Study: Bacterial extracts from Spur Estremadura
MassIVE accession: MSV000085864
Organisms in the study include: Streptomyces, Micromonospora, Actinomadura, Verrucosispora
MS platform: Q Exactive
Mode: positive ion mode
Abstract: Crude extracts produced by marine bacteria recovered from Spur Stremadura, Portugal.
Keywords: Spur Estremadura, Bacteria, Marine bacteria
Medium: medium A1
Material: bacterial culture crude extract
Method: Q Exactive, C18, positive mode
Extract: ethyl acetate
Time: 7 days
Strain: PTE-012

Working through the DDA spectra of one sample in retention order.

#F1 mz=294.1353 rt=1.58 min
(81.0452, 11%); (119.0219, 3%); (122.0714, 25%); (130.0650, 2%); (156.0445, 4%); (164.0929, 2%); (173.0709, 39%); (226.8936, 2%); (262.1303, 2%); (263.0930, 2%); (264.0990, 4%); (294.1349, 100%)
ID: Best formula C16H15N5O as [M+H]+; not identified further.
Annotated peaks: m/z 81.0452 C4H5N2+; m/z 122.0714 C6H8N3+ loss of C10H8N2O; m/z 130.0650 C9H8N+ loss of C7H8N4O; m/z 156.0445 C10H6NO+ loss of C6H10N4; m/z 164.0929 C7H10N5+ loss of C9H6O; m/z 173.0709 C10H9N2O+ loss of C6H7N3; m/z 263.0930 C15H11N4O+ loss of CH5N; m/z 294.1349 precursor

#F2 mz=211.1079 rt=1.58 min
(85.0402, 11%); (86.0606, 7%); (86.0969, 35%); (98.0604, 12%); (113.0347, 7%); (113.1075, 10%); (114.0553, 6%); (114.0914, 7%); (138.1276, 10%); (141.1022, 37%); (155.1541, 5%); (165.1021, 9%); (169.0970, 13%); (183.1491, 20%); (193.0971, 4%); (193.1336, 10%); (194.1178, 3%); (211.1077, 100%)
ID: The ion is C10H15N2O3+. Likely class: Carboxylic acids and derivatives.
Annotated peaks: m/z 85.0402 C3H5N2O+ loss of C7H10O2; m/z 86.0606 C4H8NO+ loss of C6H7NO2; m/z 86.0969 C5H12N+ loss of C5H3NO3; m/z 98.0604 C5H8NO+ loss of C5H7NO2; m/z 113.0347 C4H5N2O2+ loss of C6H10O; m/z 113.1075 C6H13N2+ loss of C4H2O3; m/z 114.0553 C5H8NO2+ loss of C5H7NO; m/z 114.0914 C6H12NO+ loss of C4H3NO2; m/z 141.1022 C7H13N2O+ loss of C3H2O2; m/z 165.1021 C9H13N2O+ loss of CH2O2; m/z 169.0970 C8H13N2O2+ loss of C2H2O; m/z 193.0971 C10H13N2O2+ loss of H2O; m/z 211.1077 precursor

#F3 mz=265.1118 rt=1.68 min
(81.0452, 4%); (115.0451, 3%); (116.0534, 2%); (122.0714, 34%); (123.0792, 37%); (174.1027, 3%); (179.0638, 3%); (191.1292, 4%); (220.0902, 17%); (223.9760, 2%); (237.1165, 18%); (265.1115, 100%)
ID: The ion is C12H17N4OS+.
Annotated peaks: m/z 81.0452 C4H5N2+ loss of C8H12N2OS; m/z 116.0534 C5H10NS+ loss of C7H7N3O; m/z 122.0714 C6H8N3+ loss of C6H9NOS; m/z 123.0792 C6H9N3+•; m/z 174.1027 C10H12N3+ loss of C2H5NOS; m/z 179.0638 C9H11N2S+ loss of C3H6N2O; m/z 191.1292 C10H15N4+ loss of C2H2OS; m/z 220.0902 C11H14N3S+ loss of CH3NO; m/z 237.1165 C11H17N4S+ loss of CO; m/z 265.1115 precursor

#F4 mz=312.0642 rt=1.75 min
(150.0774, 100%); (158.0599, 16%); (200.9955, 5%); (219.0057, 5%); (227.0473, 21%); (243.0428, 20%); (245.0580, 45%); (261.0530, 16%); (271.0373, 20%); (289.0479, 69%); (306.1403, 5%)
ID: No annotation.

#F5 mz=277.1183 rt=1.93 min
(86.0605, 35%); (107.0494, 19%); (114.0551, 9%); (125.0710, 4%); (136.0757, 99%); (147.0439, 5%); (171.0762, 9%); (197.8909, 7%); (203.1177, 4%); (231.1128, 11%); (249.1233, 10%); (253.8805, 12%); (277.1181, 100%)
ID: The ion is C14H17N2O4+. Likely class: Carboxylic acids and derivatives.
Annotated peaks: m/z 86.0605 C4H8NO+ loss of C10H9NO3; m/z 107.0494 C7H7O+ loss of C7H10N2O3; m/z 114.0551 C5H8NO2+ loss of C9H9NO2; m/z 125.0710 C6H9N2O+ loss of C8H8O3; m/z 136.0757 C8H10NO+ loss of C6H7NO3; m/z 147.0439 C9H7O2+ loss of C5H10N2O2; m/z 171.0762 C7H11N2O3+ loss of C7H6O; m/z 203.1177 C12H15N2O+ loss of C2H2O3; m/z 231.1128 C13H15N2O2+ loss of CH2O2; m/z 249.1233 C13H17N2O3+ loss of CO; m/z 277.1181 precursor

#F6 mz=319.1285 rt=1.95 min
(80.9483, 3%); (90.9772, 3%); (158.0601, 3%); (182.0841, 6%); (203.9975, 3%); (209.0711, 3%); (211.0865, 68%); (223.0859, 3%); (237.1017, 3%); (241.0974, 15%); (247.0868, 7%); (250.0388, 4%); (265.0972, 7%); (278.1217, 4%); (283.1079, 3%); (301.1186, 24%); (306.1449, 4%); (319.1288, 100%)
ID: Likely formula C16H18N2O5 ([M+H]+, ion C16H19N2O5+).
Ranked candidates for C16H18N2O5 [M+H]+: 1-(1H-perimidin-2-yl)pentane-1,2,3,4,5-pentol, OCC(O)C(O)C(O)C(O)C1=Nc2cccc3cccc(c23)N1, p=0.16; 1-(9H-pyrido[3,4-b]indol-1-yl)pentane-1,2,3,4,5-pentol, OCC(O)C(O)C(O)C(O)c1nccc2c1[nH]c1ccccc12 (in silico), p=0.13; 1-(1H-benzo[f]benzimidazol-2-yl)pentane-1,2,3,4,5-pentol, OCC(O)C(O)C(O)C(O)c1nc2cc3ccccc3cc2[nH]1, p=0.13; OCc1cc2c([nH]c3ccccc32)c(C(O)C(O)C(O)CO)n1, p=0.06; other, p=0.52
Annotated peaks: m/z 158.0601 C10H8NO+ loss of C6H11NO4; m/z 209.0711 C13H9N2O+ loss of C3H10O4; m/z 211.0865 C13H11N2O+ loss of C3H8O4; m/z 223.0859 C14H11N2O+ loss of C2H8O4; m/z 237.1017 C15H13N2O+ loss of CH6O4; m/z 241.0974 C14H13N2O2+ loss of C2H6O3; m/z 247.0868 C16H11N2O+ loss of H8O4; m/z 265.0972 C16H13N2O2+ loss of 3 H2O; m/z 283.1079 C16H15N2O3+ loss of 2 H2O; m/z 301.1186 C16H17N2O4+ loss of H2O; m/z 319.1288 precursor

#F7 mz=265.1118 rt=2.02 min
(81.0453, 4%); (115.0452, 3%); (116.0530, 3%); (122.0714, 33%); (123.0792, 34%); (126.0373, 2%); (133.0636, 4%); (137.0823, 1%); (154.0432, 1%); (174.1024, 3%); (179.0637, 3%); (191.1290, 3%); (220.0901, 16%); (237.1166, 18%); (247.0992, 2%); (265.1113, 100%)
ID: The ion is C12H17N4OS+.
Annotated peaks: m/z 81.0453 C4H5N2+ loss of C8H12N2OS; m/z 116.0530 C5H10NS+ loss of C7H7N3O; m/z 122.0714 C6H8N3+ loss of C6H9NOS; m/z 123.0792 C6H9N3+•; m/z 126.0373 C6H8NS+ loss of C6H9N3O; m/z 133.0636 C7H7N3+•; m/z 137.0823 C6H9N4+ loss of C6H8OS; m/z 154.0432 C6H8N3S+ loss of C6H9NO; m/z 174.1024 C10H12N3+ loss of C2H5NOS; m/z 179.0637 C9H11N2S+ loss of C3H6N2O; m/z 191.1290 C10H15N4+ loss of C2H2OS; m/z 220.0901 C11H14N3S+ loss of CH3NO; m/z 237.1166 C11H17N4S+ loss of CO; m/z 265.1113 precursor

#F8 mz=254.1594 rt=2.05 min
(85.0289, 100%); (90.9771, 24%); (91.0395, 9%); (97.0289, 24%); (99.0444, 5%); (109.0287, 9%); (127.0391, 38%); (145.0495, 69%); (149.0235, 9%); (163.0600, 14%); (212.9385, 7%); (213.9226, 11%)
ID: Likely formula C10H20O6 ([M+NH4]+, ion C10H24NO6+).
Ranked candidates for C10H20O6 [M+NH4]+: Butyl-a-glucopyranoside, CCCCOC1OC(CO)C(O)C(O)C1O, p=0.15; 2-butan-2-yloxy-6-(hydroxymethyl)oxane-3,4,5-triol, CCC(C)OC1OC(CO)C(O)C(O)C1O, p=0.09; 2-(hydroxymethyl)-6-(2-methylpropoxy)oxane-3,4,5-triol, CC(C)COC1OC(CO)C(O)C(O)C1O, p=0.07; n-butyl-beta-d-fructopyranoside, CCCCOC1(CO)OCC(O)C(O)C1O, p=0.03; other, p=0.66
Annotated peaks: m/z 85.0289 C4H5O2+ loss of C6H19NO4; m/z 91.0395 C3H7O3+ loss of C7H17NO3; m/z 97.0289 C5H5O2+ loss of C5H19NO4; m/z 99.0444 C5H7O2+ loss of C5H17NO4; m/z 109.0287 C6H5O2+ loss of C4H19NO4; m/z 127.0391 C6H7O3+ loss of C4H17NO3
